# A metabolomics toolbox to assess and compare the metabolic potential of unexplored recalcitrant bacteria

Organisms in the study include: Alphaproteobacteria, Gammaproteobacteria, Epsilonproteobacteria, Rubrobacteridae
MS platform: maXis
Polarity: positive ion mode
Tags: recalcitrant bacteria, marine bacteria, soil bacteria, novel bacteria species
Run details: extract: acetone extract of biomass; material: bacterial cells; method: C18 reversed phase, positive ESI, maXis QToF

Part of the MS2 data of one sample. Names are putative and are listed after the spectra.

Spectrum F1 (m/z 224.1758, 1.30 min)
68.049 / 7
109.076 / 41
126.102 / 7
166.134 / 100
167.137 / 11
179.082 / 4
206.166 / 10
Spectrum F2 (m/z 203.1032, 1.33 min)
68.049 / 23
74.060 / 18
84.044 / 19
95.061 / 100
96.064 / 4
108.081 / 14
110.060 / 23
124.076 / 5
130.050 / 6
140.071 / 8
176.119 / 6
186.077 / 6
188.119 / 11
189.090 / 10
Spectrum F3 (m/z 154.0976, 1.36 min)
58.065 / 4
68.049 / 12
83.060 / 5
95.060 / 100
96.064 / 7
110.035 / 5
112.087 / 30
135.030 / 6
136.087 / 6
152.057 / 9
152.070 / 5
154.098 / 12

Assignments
F1 (224.1758): C12H22N3O+; most likely C12H21N3O as [M+H]+. No structure assigned. Estimated probability 0.96.
F2 (203.1032): Best ion formula, uncertain: C8H15N2O4+.
Candidates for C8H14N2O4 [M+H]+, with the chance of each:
- Coprine, NC(CCC(=O)NC1(O)CC1)C(=O)O (0.10)
- none of these (0.90)
F3 (154.0976): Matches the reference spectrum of N-Acetylhistamine. Formula C7H11N3O, ion [M+H]+, structure CC(O)=NCCc1cnc[nH]1.
